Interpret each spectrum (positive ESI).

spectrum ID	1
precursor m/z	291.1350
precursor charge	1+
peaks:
43.0166, 12
45.0321, 4
68.0130, 2
86.0597, 4 C4H8NO+
87.0427, 7 C4H7O2+
93.9747, 3
130.0645, 14 C9H8N+
132.0803, 7 C9H10N+
144.0443, 2 C9H6NO+
144.0781, 3
146.0594, 22 C9H8NO+
159.0921, 40 C10H11N2+
167.0594, 2
169.0761, 8 C11H9N2+
170.0576, 10
176.0329, 2
183.0920, 9 C12H11N2+
185.0713, 19 C11H9N2O+
188.0703, 100 C11H10NO2+
198.0919, 4
201.0542, 2
203.0833, 6
205.0973, 2 C11H13N2O2+ loss of C4H6O2
227.1166, 7 C14H15N2O+ loss of CH2O2 + H2O
231.0714, 3
237.0125, 2
246.0612, 3
248.0781, 3
Assignment: Level 3: related to the [M+H]+ ion of 3-hydroxypentanoyl tryptophan, CCC(O)CC(=O)NC(Cc1c[nH]c2ccccc12)C(=O)O, with -CH2 (-14.0157 Da). Likely C15H18N2O4, observed as [M+H]+. The scaffold is a hypothesis. Retention 216 s.

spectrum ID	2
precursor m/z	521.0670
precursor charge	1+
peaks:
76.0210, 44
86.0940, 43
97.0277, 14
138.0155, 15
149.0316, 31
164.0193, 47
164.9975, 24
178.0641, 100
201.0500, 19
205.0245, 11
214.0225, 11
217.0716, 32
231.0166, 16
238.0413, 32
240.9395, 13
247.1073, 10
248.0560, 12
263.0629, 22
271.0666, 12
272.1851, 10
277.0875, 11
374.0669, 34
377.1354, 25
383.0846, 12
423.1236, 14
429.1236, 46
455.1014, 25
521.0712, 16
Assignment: Unknown. Retention 196 s.

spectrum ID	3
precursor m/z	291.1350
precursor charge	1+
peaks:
43.0169, 10 C2H3O+
45.0323, 6 C2H5O+
69.0335, 2
87.0427, 4
116.0741, 2
118.0634, 4
130.0652, 9 C9H8N+
132.0802, 9 C9H10N+
142.0646, 5 C10H8N+
144.0812, 10 C10H10N+
146.0598, 32 C9H8NO+
159.0916, 53 C10H11N2+
160.0764, 3
170.0607, 2
173.1305, 1
183.0921, 3
185.0712, 10 C11H9N2O+
185.0999, 1
187.0869, 6 C11H11N2O+
188.0702, 100 C11H10NO2+
189.0750, 3
192.1048, 1
198.0906, 1
205.0971, 2
207.0548, 2
227.1175, 4 C14H15N2O+ loss of CH2O2 + H2O
239.0898, 1
245.1284, 13 C14H17N2O2+ loss of CH2O2
Assignment: Likely formula C15H18N2O4 ([M+H]+, ion C15H19N2O4+). Estimated probability 1.00. Retention 213 s.
Candidates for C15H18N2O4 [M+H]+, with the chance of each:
- 3-hydroxybutyroyl tryptophan, CC(O)CC(=O)NC(Cc1c[nH]c2ccccc12)C(=O)O (in silico): 0.17
- something else: 0.83

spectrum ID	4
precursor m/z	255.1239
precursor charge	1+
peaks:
41.0379, 4 C3H5+
43.0169, 11 C2H3O+
55.0173, 6 C3H3O+
57.0329, 7 C3H5O+
79.0537, 4
81.0697, 8 C6H9+
91.0533, 20 C7H7+
93.0693, 11 C7H9+
105.0692, 65 C8H9+
107.0852, 3
109.0277, 9 C6H5O2+
115.0522, 4
117.0696, 24 C9H9+
119.0849, 6 C9H11+
121.0641, 3
121.1012, 21 C9H13+
125.0592, 4 C7H9O2+
130.0771, 8
131.0850, 20 C10H11+
133.1006, 100 C10H13+
143.0841, 4
145.0648, 4 C10H9O+
145.1006, 40 C11H13+
147.0808, 4 C10H11O+
158.0720, 3
173.0954, 10 C12H13O+ loss of CH6O4
189.0904, 5 C12H13O2+ loss of CH6O3
201.0901, 7 C13H13O2+ loss of 3 H2O
Assignment: Likely formula C13H18O5 ([M+H]+, ion C13H19O5+). Estimated probability 0.99. Retention 189 s.

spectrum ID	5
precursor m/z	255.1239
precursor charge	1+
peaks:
43.0169, 31 C2H3O+
43.0531, 12 C3H7+
55.0177, 30 C3H3O+
55.0537, 13 C4H7+
57.0326, 13 C3H5O+
79.0536, 14 C6H7+
91.0542, 18 C7H7+
93.0693, 32 C7H9+
105.0694, 99 C8H9+
107.0842, 6 C8H11+
115.0517, 6
117.0688, 16 C9H9+
119.0840, 15
121.1012, 17 C9H13+
123.0557, 8
127.0392, 6 C6H7O3+
131.0849, 18 C10H11+
133.1007, 100 C10H13+
145.0648, 12 C10H9O+
145.1005, 59 C11H13+
147.1167, 13 C11H15+
153.0577, 7
159.0803, 12 C11H11O+ loss of C2H8O4
167.0719, 12
173.0957, 10 C12H13O+ loss of CH6O4
209.1066, 19
227.1375, 6
237.1028, 92
Assignment: Likely formula C13H18O5 ([M+H]+, ion C13H19O5+). Estimated probability 0.94. Retention 194 s.

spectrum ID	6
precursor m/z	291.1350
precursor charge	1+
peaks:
43.0170, 12 C2H3O+
45.0326, 5 C2H5O+
69.0331, 3
70.0281, 2
86.0599, 2
87.0434, 7 C4H7O2+
114.0250, 1
118.0643, 4
130.0650, 13 C9H8N+
132.0802, 9 C9H10N+
142.0649, 2
144.0811, 4 C10H10N+
146.0598, 36 C9H8NO+
158.0589, 1
159.0915, 61 C10H11N2+
160.0758, 3
167.0594, 1
169.0752, 1
170.0608, 6 C11H8NO+
185.0709, 6 C11H9N2O+
185.1082, 1
187.0854, 6 C11H11N2O+
188.0705, 100 C11H10NO2+
205.0976, 6 C11H13N2O2+ loss of C4H6O2
227.1155, 3
229.0983, 1
231.0750, 2
245.1292, 12 C14H17N2O2+ loss of CH2O2
Assignment: Likely formula C15H18N2O4 ([M+H]+, ion C15H19N2O4+). Estimated probability 1.00. Retention 211 s.
Candidates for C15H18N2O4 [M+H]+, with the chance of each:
- 3-hydroxybutyroyl tryptophan, CC(O)CC(=O)NC(Cc1c[nH]c2ccccc12)C(=O)O (in silico): 0.17
- something else: 0.83

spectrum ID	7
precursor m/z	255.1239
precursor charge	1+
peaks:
43.0167, 16 C2H3O+
53.0381, 22 C4H5+
55.0173, 35 C3H3O+
55.0538, 28 C4H7+
56.0486, 8
57.0324, 8 C3H5O+
77.0375, 19 C6H5+
79.0539, 15 C6H7+
91.0534, 85 C7H7+
92.0615, 7
105.0690, 100 C8H9+
107.0850, 6 C8H11+
109.0646, 12 C7H9O+
115.0521, 22
116.0616, 28 C9H8+•
117.0698, 24 C9H9+
121.1020, 12 C9H13+
128.0597, 10
130.0777, 11 C10H10+•
141.0683, 12
154.0657, 9
167.0596, 18
168.0702, 17
181.0783, 30
182.0845, 18
193.0784, 8
207.0921, 23
209.1068, 66
Assignment: Likely formula C13H18O5 ([M+H]+, ion C13H19O5+). Estimated probability 0.92. Retention 194 s.

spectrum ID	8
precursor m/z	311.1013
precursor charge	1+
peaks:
58.9935, 16
81.0296, 17
96.0058, 7 C2H3NNaO2+
100.1123, 21
107.0123, 17
125.0205, 99 C4H6NaO3+
161.0961, 26 C11H13O+
181.0733, 86 C10H10N2Na+
182.0564, 17 C10H9NNaO+
197.0546, 25 C8H9N2O4+
210.0535, 19
227.0793, 100 C11H12N2NaO2+ loss of C4H4O2
227.1358, 2
243.9095, 1
247.0828, 10 C14H12N2NaO+ loss of CH2O2 + H2O
253.1280, 9
293.0870, 2
311.1001, 70 precursor
Assignment: Likely formula C15H16N2O4 ([M+Na]+, ion C15H16N2NaO4+). Estimated probability 0.95. Retention 223 s.
Candidates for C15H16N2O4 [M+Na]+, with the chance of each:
- 3-(1H-indol-3-yl)-2-(3-oxobutanoylamino)propanoic acid, CC(=O)CC(=O)NC(Cc1c[nH]c2ccccc12)C(=O)O: 0.50
- 3-(1H-indol-3-yl)-2-(4-oxobutanoylamino)propanoic acid, O=CCCC(=O)NC(Cc1c[nH]c2ccccc12)C(=O)O: 0.19
- something else: 0.31

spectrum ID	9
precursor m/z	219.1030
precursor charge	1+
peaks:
43.0170, 26 C2H3O+
45.0320, 12
55.0175, 20 C3H3O+
55.0535, 66 C4H7+
65.0377, 17 C5H5+
70.9793, 7
77.0380, 56 C6H5+
79.0534, 14 C6H7+
91.0531, 64 C7H7+
92.0621, 5
103.0535, 43 C8H7+
104.0614, 15 C8H8+•
105.0692, 100 C8H9+
107.0478, 5 C7H7O+
115.0537, 93 C9H7+
116.0620, 46 C9H8+•
117.0696, 29 C9H9+
119.0862, 10 C9H11+
127.0545, 11 C10H7+ loss of C3H8O3
128.0613, 45 C10H8+•
129.0702, 55 C10H9+ loss of C3H6O3
130.0769, 43 C10H10+•
131.0844, 5 C10H11+ loss of C3H4O3
141.0698, 8 C11H9+ loss of C2H6O3
144.0942, 4
168.0568, 7
173.0695, 5
175.0732, 4
Assignment: Ion formula C13H15O3+; adduct and structure open. Estimated probability 0.98. Retention 188 s.

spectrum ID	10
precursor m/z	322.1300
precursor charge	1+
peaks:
45.0326, 8 C2H5O+
55.0172, 5 C3H3O+
85.0284, 8 C4H5O2+
86.0578, 12
107.0485, 5 C7H7O+
111.0426, 13
120.0789, 26
130.0659, 10 C9H8N+
137.0593, 5 C8H9O2+
139.0359, 8
145.0631, 4
149.0402, 4
158.0956, 11 C11H12N+
176.0681, 5
177.0760, 4 C7H13O5+
186.0907, 100 C12H12NO+
204.1008, 43 C12H14NO2+
212.1096, 6
232.0962, 4 C13H14NO3+ loss of C3H6O3
242.1205, 7
250.1071, 21 C13H16NO4+ loss of C3H4O2
256.2438, 5
258.1128, 34 C15H16NO3+ loss of CH2O2 + H2O
258.7950, 4
276.1254, 5
277.1239, 9
290.0234, 5
304.1171, 12 C16H18NO5+ loss of H2O
Assignment: Likely formula C16H19NO6 ([M+H]+, ion C16H20NO6+). Class: Carboxylic acids and derivatives. Estimated probability 0.91. Retention 196 s.

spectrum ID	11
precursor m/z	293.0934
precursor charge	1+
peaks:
94.0721, 1
120.0810, 2
125.0388, 2
132.1484, 1
142.0645, 2
151.0548, 2
175.0533, 3
190.0651, 2
191.0622, 1
192.0809, 6 C14H10N+
202.0654, 21 C15H8N+ loss of C2H5NO3
204.0832, 2
207.0667, 2
217.0755, 5 C15H9N2+ loss of C2H4O3
218.0843, 28 C15H10N2+•
219.0675, 2
219.0920, 100 C15H11N2+ loss of C2H2O3
219.2071, 1
220.0736, 3
220.0930, 3
221.0806, 2
229.0763, 9 C16H9N2+ loss of CH2O2 + H2O
244.0622, 2
245.0708, 3
246.0788, 3
247.0871, 46 C16H11N2O+ loss of CH2O2
248.0890, 2
275.0813, 23 C17H11N2O2+ loss of H2O
Assignment: Likely formula C17H12N2O3 ([M+H]+, ion C17H13N2O3+). Estimated probability 0.96. Retention 221 s.

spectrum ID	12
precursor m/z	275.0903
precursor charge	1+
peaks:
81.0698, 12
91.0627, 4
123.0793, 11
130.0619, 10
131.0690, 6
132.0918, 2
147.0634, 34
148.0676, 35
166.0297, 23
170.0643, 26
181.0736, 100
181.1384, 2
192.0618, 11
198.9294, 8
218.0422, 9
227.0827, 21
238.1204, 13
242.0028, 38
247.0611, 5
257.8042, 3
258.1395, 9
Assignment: No annotation. Retention 226 s.

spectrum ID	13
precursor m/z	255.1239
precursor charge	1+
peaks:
43.0168, 21 C2H3O+
91.0532, 6 C7H7+
93.0692, 13 C7H9+
99.0433, 11 C5H7O2+
105.0689, 14 C8H9+
107.0484, 12 C7H7O+
109.0277, 8 C6H5O2+
117.0688, 10 C9H9+
121.1011, 6 C9H13+
131.0845, 21 C10H11+
133.1000, 96 C10H13+
143.0345, 6 C6H7O4+
145.1002, 35 C11H13+
147.0804, 24 C10H11O+
165.0697, 7 C13H9+ loss of H10O5
167.0690, 24 C9H11O3+ loss of C4H8O2
173.0591, 9 C11H9O2+ loss of C2H10O3
173.0950, 10 C12H13O+ loss of CH6O4
177.0500, 14
177.0665, 7
181.0408, 7
181.0593, 6
189.0895, 12 C12H13O2+ loss of CH6O3
195.0632, 9
195.9125, 7
201.0903, 100 C13H13O2+ loss of 3 H2O
207.1022, 15 C12H15O3+ loss of CH4O2
219.1010, 67 C13H15O3+ loss of 2 H2O
Assignment: Likely formula C13H18O5 ([M+H]+, ion C13H19O5+). Estimated probability 0.94. Retention 194 s.

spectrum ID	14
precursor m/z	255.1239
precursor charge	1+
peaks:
41.0380, 11 C3H5+
43.0169, 26 C2H3O+
51.0221, 2
53.0382, 6 C4H5+
55.0174, 16 C3H3O+
55.0535, 13 C4H7+
57.0328, 4
65.0378, 5 C5H5+
67.0537, 7 C5H7+
77.0384, 32 C6H5+
79.0539, 37 C6H7+
81.0697, 10 C6H9+
91.0536, 67 C7H7+
93.0692, 18 C7H9+
103.0533, 9 C8H7+
105.0694, 100 C8H9+
115.0539, 25 C9H7+
116.0618, 11 C9H8+•
117.0697, 22 C9H9+
118.0772, 5
127.0539, 6 C10H7+
128.0619, 8
129.0698, 17 C10H9+
130.0779, 12 C10H10+•
131.0851, 9 C10H11+
133.1008, 5 C10H13+
141.0694, 3
144.0569, 2
Assignment: Likely formula C13H18O5 ([M+H]+, ion C13H19O5+). Estimated probability 0.99. Retention 187 s.

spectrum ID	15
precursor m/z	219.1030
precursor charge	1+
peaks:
41.0380, 8 C3H5+
43.0170, 34 C2H3O+
55.0170, 13 C3H3O+
55.0533, 6 C4H7+
57.0338, 4 C3H5O+
79.0535, 9 C6H7+
91.0534, 32 C7H7+
93.0683, 8
103.0524, 5
105.0693, 100 C8H9+
116.0621, 7
117.0697, 16 C9H9+
119.0861, 10 C9H11+
127.0533, 6 C10H7+ loss of C3H8O3
129.0684, 10
130.0774, 24 C10H10+•
131.0852, 29 C10H11+ loss of C3H4O3
133.1007, 88 C10H13+ loss of C3H2O3
143.0837, 7
145.1009, 50 C11H13+ loss of C2H2O3
158.0715, 10
159.0793, 4
161.0964, 4
173.0589, 6 C11H9O2+ loss of C2H6O
173.0951, 25 C12H13O+ loss of CH2O2
191.1049, 4 C12H15O2+ loss of CO
201.0900, 14 C13H13O2+ loss of H2O
219.1028, 4 precursor
Assignment: Ion formula C13H15O3+; adduct and structure open. Estimated probability 1.00. Retention 188 s.

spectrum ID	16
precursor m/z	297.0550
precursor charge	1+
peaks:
61.0098, 2
83.0482, 3
97.0075, 6
104.9750, 4
125.0038, 4
148.0203, 4
166.0379, 2
169.0755, 2
176.0166, 33 C9H6NOS+
177.0222, 5
178.0313, 66 C9H8NOS+
192.0091, 11
194.0264, 100 C9H8NO2S+
194.1516, 5
199.9993, 3
204.0108, 7 C10H6NO2S+ loss of C2H7NO3
205.1334, 3
207.0583, 6 C10H11N2OS+ loss of C2H2O4
222.0217, 27 C10H8NO3S+ loss of C2H5NO2
233.0382, 38 C11H9N2O2S+ loss of CH2O2 + H2O
251.0483, 76 C11H11N2O3S+ loss of CH2O2
251.1957, 4
261.0351, 3
261.0698, 3
269.1489, 3
277.8033, 2
279.0443, 33 C12H11N2O4S+ loss of H2O
297.0528, 2 precursor
Assignment: Likely formula C12H12N2O5S ([M+H]+, ion C12H13N2O5S+). Estimated probability 0.96. Retention 188 s.

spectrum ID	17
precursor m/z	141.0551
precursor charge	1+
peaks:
43.0169, 5 C2H3O+ loss of C5H6O2
43.0530, 2
57.0326, 5 C3H5O+ loss of C4H4O2
57.0690, 2
67.0535, 12 C5H7+ loss of C2H2O3
69.0323, 3
71.0487, 7 C4H7O+ loss of C3H2O2
85.0278, 13 C4H5O2+ loss of C3H4O
85.0636, 2
95.0483, 4
99.0436, 1
113.0590, 100 C6H9O2+ loss of CO
114.0432, 1
122.9491, 3
123.0453, 2
141.0544, 14 precursor
Assignment: Likely formula C7H8O3 ([M+H]+, ion C7H9O3+). Estimated probability 0.73. Retention 219 s.

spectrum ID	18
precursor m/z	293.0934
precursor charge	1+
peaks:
72.0802, 1
89.0381, 1
130.0619, 1
165.0700, 1
176.0488, 2
177.0681, 1
179.0735, 2
190.0654, 2
192.0809, 8 C14H10N+
201.0564, 3
202.0649, 12 C15H8N+ loss of C2H5NO3
204.0795, 1
217.0765, 2
218.0829, 21 C15H10N2+•
219.0917, 100 C15H11N2+ loss of C2H2O3
220.0750, 2
220.0918, 2
229.0751, 9 C16H9N2+ loss of CH2O2 + H2O
231.0911, 1
244.0623, 2
245.0714, 6 C16H9N2O+ loss of CH4O2
246.0791, 6
247.0870, 41 C16H11N2O+ loss of CH2O2
257.0692, 2
258.0783, 4
274.0717, 2
275.0805, 18 C17H11N2O2+ loss of H2O
293.0929, 1 precursor
Assignment: Likely formula C17H12N2O3 ([M+H]+, ion C17H13N2O3+). Estimated probability 0.97. Retention 217 s.

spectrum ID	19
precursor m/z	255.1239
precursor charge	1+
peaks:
41.0382, 11 C3H5+
43.0170, 16 C2H3O+
51.0217, 4
53.0372, 6
55.0176, 22 C3H3O+
55.0533, 7 C4H7+
67.0530, 4 C5H7+
77.0381, 27 C6H5+
79.0536, 36 C6H7+
81.0697, 13 C6H9+
91.0534, 65 C7H7+
93.0690, 12 C7H9+
97.0640, 6 C6H9O+
103.0532, 16 C8H7+
105.0692, 100 C8H9+
115.0534, 25 C9H7+
116.0620, 12 C9H8+•
117.0698, 9 C9H9+
118.0775, 3
119.0855, 4
128.0614, 6
129.0697, 14 C10H9+
130.0765, 6
131.0851, 9 C10H11+
133.1015, 5 C10H13+
145.0630, 3
181.0744, 4
182.0837, 4
Assignment: Likely formula C13H18O5 ([M+H]+, ion C13H19O5+). Estimated probability 0.99. Retention 192 s.

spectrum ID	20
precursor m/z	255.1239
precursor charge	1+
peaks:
41.0377, 7 C3H5+
43.0168, 23 C2H3O+
43.0530, 3
53.0379, 4
55.0174, 16 C3H3O+
55.0534, 16 C4H7+
57.0326, 6 C3H5O+
65.0373, 4 C5H5+
67.0534, 8 C5H7+
69.0332, 2
77.0382, 20 C6H5+
79.0537, 29 C6H7+
81.0697, 4
91.0534, 71 C7H7+
93.0692, 10 C7H9+
103.0533, 7 C8H7+
105.0693, 100 C8H9+
109.0273, 2
115.0535, 26 C9H7+
116.0619, 9
117.0696, 22 C9H9+
118.0776, 4
127.0534, 4 C10H7+
128.0608, 7
129.0700, 18 C10H9+
130.0778, 13 C10H10+•
131.0852, 8 C10H11+
133.1022, 4
Assignment: Likely formula C13H18O5 ([M+H]+, ion C13H19O5+). Estimated probability 0.99. Retention 190 s.

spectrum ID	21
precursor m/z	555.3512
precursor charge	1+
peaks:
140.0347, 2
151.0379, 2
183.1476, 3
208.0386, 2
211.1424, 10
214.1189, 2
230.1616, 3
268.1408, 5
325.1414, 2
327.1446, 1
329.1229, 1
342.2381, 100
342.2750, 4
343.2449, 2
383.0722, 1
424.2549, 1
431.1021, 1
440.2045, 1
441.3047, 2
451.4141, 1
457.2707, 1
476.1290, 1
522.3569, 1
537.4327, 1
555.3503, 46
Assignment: No confident match or formula. Retention 203 s.

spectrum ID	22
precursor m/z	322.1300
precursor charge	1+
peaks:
83.0136, 1
103.0529, 1
120.0805, 12 C8H10N+
120.1370, 1
130.0637, 2
139.0376, 2
148.0755, 2 C9H10NO+
149.0743, 1
157.0508, 1
166.0863, 29 C9H12NO2+
167.0903, 2
176.0723, 4
183.0785, 1
186.0916, 33 C12H12NO+
188.1490, 1
204.1019, 20 C12H14NO2+
212.0397, 2
230.1144, 1
232.0972, 5 C13H14NO3+ loss of C3H6O3
240.0976, 1
250.1075, 52 C13H16NO4+ loss of C3H4O2
258.1118, 9 C15H16NO3+ loss of CH2O2 + H2O
276.1230, 5 C15H18NO4+ loss of CH2O2
277.1270, 1
286.1070, 1
304.1178, 40 C16H18NO5+ loss of H2O
320.2116, 1
322.1278, 100 precursor
Assignment: Likely formula C16H19NO6 ([M+H]+, ion C16H20NO6+). Class: Carboxylic acids and derivatives. Estimated probability 0.91. Retention 193 s.

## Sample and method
The study covers: Aspergillus parvulus, Aspergillus christenseniae, Talaromyces islandicus, Penicillium cf. griseofulvum
MS platform: 6545 Q-TOF LC/MS
Dataset: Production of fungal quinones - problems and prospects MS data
